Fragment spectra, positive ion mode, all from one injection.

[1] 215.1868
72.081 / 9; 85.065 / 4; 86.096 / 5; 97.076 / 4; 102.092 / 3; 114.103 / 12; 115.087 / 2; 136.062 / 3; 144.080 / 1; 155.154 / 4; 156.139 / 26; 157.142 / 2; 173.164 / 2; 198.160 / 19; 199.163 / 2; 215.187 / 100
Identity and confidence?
Ion C10H23N4O+, likely [M+H]+ of C10H22N4O; structure open. Estimated probability 1.00. It comes off at 1.1 min.
Ranked candidates for C10H22N4O [M+H]+: 10% CC(C)CC(=O)NCCCCNC(=N)N (in silico); 3% N-[4-(diaminomethylideneamino)butyl]pentanamide, CCCCC(=O)NCCCCNC(=N)N (in silico); 87% none of these

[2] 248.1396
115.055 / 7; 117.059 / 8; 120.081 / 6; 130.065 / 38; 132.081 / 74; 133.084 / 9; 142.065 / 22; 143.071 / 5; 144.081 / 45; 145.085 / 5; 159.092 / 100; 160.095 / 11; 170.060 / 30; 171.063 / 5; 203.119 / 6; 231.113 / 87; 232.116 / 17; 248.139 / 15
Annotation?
Ion C13H18N3O2+, likely [M+H]+ of C13H17N3O2; structure open. Class: Carboxylic acids and derivatives. Estimated probability 1.00. It comes off at 1.1 min.
Ranked candidates for C13H17N3O2 [M+H]+: 22% 2-amino-N-(2-hydroxyethyl)-3-(1H-indol-3-yl)propanamide, NC(Cc1c[nH]c2ccccc12)C(=O)NCCO (in silico); 78% none of these

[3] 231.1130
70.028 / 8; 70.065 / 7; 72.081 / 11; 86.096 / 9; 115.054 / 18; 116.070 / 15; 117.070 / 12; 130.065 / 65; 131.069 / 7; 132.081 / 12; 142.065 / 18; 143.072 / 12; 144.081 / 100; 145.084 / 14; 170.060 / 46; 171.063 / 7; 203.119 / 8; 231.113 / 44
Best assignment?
Fragment formulas: 170.060 C11H8NO+, 144.081 C10H10N+, 130.065 C9H8N+. The ion is C13H15N2O2+. Estimated probability 0.99. It comes off at 1.1 min.

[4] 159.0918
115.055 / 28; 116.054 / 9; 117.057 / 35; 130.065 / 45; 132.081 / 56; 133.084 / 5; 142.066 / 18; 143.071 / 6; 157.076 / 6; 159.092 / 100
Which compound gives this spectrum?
The ion is C10H11N2+. Class: Indoles and derivatives. Estimated probability 1.00. It comes off at 1.1 min.

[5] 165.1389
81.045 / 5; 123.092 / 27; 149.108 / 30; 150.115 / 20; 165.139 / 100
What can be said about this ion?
Peaks explained: 149.108 C9H13N2+, 123.092 C7H11N2+, 81.045 C4H5N2+. Ion C10H17N2+, likely [M+H]+ of C10H16N2; structure open. Estimated probability 0.93. It comes off at 1.4 min.
Ranked candidates for C10H16N2 [M+H]+: 7% CC(C)c1cnc2n1CCCC2; 4% 2,5-Diisopropyl-pyrazine, CC(C)c1cnc(C(C)C)cn1; 89% none of these

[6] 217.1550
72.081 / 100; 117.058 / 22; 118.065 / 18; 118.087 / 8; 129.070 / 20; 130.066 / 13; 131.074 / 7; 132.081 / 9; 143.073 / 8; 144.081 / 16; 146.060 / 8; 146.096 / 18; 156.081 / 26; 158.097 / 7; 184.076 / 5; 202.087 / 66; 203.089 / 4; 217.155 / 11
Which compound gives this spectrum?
Ion C10H21N2O3+, likely [M+H]+ of C10H20N2O3; structure open. Estimated probability 0.98. It comes off at 2.2 min.

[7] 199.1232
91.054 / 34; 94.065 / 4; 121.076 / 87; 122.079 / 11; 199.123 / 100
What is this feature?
Ion C13H15N2+, likely [M+H]+ of C13H14N2; structure open. Estimated probability 1.00. It comes off at 2.4 min.

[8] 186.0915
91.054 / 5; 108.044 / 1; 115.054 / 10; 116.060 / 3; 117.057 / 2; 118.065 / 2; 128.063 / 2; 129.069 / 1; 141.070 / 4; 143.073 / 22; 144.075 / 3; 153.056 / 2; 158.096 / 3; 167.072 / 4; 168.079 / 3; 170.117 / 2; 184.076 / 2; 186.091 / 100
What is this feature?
Assigned ions: 158.096 C11H12N+, 141.070 C11H9+, 115.054 C9H7+, 91.054 C7H7+. Ion C12H12NO+, likely [M+H]+ of C12H11NO; structure open. Estimated probability 0.97. It comes off at 4.1 min.

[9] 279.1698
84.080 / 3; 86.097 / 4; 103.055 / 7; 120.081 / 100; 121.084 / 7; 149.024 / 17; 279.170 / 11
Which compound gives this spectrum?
Ion C15H23N2O3+, likely [M+H]+ of C15H22N2O3; structure open. Estimated probability 0.99. It comes off at 4.2 min.

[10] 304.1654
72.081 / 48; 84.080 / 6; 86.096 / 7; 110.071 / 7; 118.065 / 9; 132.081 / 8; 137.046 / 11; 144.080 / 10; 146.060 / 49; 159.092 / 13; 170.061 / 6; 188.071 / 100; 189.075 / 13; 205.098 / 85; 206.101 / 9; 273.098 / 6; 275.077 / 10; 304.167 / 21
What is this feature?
Level 3: C16H21N3O3 | [M+H]+ | Val-trp or isomer | CC(C)C(N)C(=O)NC(Cc1c[nH]c2ccccc12)C(=O)O. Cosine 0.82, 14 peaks. It comes off at 4.2 min.

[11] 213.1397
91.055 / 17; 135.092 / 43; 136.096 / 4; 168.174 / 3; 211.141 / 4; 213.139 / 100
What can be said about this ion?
Fragment formulas: 135.092 C8H11N2+, 91.055 C7H7+. Ion C14H17N2+, likely [M+H]+ of C14H16N2; structure open. Estimated probability 0.95. It comes off at 4.2 min.

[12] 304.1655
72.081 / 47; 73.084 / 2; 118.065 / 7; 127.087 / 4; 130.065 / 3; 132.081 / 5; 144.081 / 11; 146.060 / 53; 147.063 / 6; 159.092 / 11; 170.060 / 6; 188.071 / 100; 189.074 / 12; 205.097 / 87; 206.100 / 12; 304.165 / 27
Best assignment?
Level 3: C16H21N3O3 | [M+H]+ | Val-trp or isomer | CC(C)C(N)C(=O)NC(Cc1c[nH]c2ccccc12)C(=O)O. Belongs to Organic acids and derivatives > Carboxylic acids and derivatives. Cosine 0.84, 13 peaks. It comes off at 4.7 min.

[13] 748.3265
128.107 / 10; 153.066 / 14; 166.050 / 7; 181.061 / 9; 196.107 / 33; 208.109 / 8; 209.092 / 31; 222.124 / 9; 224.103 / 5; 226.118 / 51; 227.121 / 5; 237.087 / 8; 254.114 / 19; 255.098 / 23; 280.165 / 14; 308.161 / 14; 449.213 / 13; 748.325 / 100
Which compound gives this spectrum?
Fragment formulas: 254.114 C11H16N3O4+, 226.118 C10H16N3O3+, 209.092 C10H13N2O3+, 196.107 C9H14N3O2+. C38H44F2N7O7+ fits the precursor and fragments; [M+H]+ of C38H43F2N7O7. Structure not assigned. It comes off at 5.1 min.

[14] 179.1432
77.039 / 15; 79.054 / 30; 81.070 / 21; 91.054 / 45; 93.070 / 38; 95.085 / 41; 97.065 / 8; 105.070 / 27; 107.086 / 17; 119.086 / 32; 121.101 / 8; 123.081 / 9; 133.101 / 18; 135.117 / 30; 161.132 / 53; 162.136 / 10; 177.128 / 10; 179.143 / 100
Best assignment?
The ion is C12H19O+. Estimated probability 1.00. It comes off at 5.6 min.

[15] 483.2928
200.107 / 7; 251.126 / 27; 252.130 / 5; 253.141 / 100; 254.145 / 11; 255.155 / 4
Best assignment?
Main product ions: 253.141 C12H22NaO4+, 251.126 C12H20NaO4+. The ion is C24H44NaO8+. Estimated probability 0.97. It comes off at 5.6 min.

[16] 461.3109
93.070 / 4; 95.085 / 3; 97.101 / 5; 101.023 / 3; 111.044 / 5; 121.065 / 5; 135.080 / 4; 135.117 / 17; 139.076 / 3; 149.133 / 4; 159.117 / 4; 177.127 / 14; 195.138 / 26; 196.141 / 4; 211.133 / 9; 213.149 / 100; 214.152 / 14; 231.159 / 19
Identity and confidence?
The ion is C24H45O8+. Estimated probability 1.00. It comes off at 5.9 min.

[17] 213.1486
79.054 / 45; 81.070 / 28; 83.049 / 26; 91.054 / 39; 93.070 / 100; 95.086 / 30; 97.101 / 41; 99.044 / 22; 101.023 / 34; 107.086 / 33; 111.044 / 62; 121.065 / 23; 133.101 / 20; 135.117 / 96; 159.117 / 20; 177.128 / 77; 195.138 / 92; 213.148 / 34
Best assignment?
Fragments: 195.138 C12H19O2+, 135.117 C10H15+, 93.070 C7H9+. The ion is C12H21O3+. Estimated probability 1.00. Possibly an in-source product of scan 16. It comes off at 5.9 min.

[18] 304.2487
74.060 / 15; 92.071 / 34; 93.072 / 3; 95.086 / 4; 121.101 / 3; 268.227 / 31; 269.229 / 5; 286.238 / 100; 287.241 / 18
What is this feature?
Ion C16H34NO4+, likely [M+H]+ of C16H33NO4; structure open. Estimated probability 0.97. It comes off at 6.7 min.

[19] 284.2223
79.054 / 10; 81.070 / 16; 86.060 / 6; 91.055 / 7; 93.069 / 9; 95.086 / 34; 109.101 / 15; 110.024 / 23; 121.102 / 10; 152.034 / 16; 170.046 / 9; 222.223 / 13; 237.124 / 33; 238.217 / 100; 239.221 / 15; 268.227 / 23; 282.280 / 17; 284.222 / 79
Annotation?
Peaks explained: 238.217 C15H28NO+, 222.223 C15H28N+, 110.024 C5H4NO2+, 109.101 C8H13+, 95.086 C7H11+, 81.070 C6H9+. The ion is C16H30NO3+. Estimated probability 0.98. It comes off at 7.0 min.

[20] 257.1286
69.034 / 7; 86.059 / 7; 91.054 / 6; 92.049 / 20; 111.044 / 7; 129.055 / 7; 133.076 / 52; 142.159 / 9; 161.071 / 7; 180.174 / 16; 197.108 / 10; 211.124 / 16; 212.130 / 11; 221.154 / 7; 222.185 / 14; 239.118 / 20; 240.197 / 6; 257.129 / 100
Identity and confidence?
The ion is C15H17N2O2+. Estimated probability 0.99. It comes off at 7.0 min.

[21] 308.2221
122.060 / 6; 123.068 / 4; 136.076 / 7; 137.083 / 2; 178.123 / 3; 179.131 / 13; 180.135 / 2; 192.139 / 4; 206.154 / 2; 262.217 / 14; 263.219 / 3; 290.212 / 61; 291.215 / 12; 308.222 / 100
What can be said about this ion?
Ion C18H30NO3+, likely [M+H]+ of C18H29NO3; structure open. Class: Pyridines and derivatives. Estimated probability 1.00. It comes off at 7.0 min.

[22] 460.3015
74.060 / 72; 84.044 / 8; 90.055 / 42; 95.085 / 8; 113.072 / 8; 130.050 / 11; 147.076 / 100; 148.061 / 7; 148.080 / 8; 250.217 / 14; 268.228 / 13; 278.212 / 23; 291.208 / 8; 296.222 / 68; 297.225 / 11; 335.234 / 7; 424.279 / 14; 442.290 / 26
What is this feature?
Fragment formulas: 147.076 C5H11N2O3+, 74.060 C3H8NO+. Ion C22H42N3O7+, likely [M+H]+ of C22H41N3O7; structure open. Estimated probability 0.94. It comes off at 7.1 min.
Ranked candidates for C22H41N3O7 [M+H]+: 21% CCCCCCCCCCC(O)CC(=O)NC(C(=O)NCC(=O)NC(C)C(=O)O)C(C)O (in silico); 79% none of these

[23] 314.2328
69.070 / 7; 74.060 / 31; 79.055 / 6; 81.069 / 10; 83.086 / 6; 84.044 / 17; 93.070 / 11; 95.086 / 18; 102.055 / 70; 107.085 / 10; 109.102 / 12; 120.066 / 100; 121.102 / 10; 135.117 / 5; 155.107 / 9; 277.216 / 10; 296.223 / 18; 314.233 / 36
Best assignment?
Assigned ions: 120.066 C4H10NO3+, 102.055 C4H8NO2+. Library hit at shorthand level: FA 13:1 amide of threonine | C17H31NO4 | [M+H]+. The chain is known only by its carbons and double bonds. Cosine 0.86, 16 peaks. It comes off at 7.1 min.

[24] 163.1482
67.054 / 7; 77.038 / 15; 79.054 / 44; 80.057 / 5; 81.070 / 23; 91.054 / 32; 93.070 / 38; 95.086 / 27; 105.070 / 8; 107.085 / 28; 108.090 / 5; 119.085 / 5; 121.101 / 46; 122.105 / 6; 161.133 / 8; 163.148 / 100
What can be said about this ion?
The ion is C12H19+. Estimated probability 1.00. It comes off at 7.3 min.

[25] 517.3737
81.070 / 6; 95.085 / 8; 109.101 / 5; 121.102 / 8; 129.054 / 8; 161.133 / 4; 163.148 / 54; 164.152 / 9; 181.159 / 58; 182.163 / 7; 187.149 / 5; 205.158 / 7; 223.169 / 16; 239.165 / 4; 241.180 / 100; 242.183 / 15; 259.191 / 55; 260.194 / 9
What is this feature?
Peaks explained: 259.191 C14H27O4+, 241.180 C14H25O3+, 223.169 C14H23O2+, 181.159 C12H21O+, 163.148 C12H19+, 121.102 C9H13+. The ion is C28H53O8+. Estimated probability 0.97. It comes off at 7.3 min.

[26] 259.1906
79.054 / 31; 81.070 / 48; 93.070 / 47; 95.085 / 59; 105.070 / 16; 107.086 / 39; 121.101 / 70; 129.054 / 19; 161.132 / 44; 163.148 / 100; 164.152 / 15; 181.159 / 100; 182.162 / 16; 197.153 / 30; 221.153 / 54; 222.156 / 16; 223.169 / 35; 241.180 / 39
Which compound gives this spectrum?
Ion C14H27O4+, likely [M+H]+ of C14H26O4; structure open. Estimated probability 0.90. It comes off at 7.4 min.

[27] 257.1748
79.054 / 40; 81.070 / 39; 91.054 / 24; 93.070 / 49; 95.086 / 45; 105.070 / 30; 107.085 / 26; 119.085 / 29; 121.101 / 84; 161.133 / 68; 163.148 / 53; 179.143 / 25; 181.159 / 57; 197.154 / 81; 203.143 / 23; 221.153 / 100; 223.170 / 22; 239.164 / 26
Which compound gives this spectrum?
Main product ions: 221.153 C14H21O2+, 121.101 C9H13+. Ion C14H25O4+, likely [M+H]+ of C14H24O4; structure open. Estimated probability 0.77. It comes off at 7.4 min.

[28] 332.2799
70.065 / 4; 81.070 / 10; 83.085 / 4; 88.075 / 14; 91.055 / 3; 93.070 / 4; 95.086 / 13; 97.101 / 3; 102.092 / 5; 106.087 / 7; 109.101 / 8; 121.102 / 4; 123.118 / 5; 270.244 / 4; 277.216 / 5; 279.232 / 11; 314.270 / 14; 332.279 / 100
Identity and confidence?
The ion is C18H38NO4+. Estimated probability 0.99. It comes off at 7.4 min.

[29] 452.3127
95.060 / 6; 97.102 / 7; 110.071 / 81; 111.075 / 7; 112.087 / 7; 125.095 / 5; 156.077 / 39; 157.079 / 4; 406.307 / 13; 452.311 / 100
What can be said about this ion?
Ion C24H42N3O5+, likely [M+H]+ of C24H41N3O5; structure open. Class: Carboxylic acids and derivatives. Estimated probability 0.94. It comes off at 7.6 min.
Ranked candidates for C24H41N3O5 [M+H]+: 12% O=C(O)CCCCCCCCCCCCCCCCC(=O)NC(Cc1cnc[nH]1)C(=O)O (in silico); 4% O=C(CCCCCCCC1OC1CCCCCCCCO)NC(Cc1cnc[nH]1)C(=O)O (in silico); 84% none of these

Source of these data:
Organism or sample type: Burkholderia cenocepacia
Mass spectrometer: impact II
Strain: K56-2
Method: positive mode, impact II
Medium: synthetic CF sputum medium (SCFM2)
Genotype: wild type
Study: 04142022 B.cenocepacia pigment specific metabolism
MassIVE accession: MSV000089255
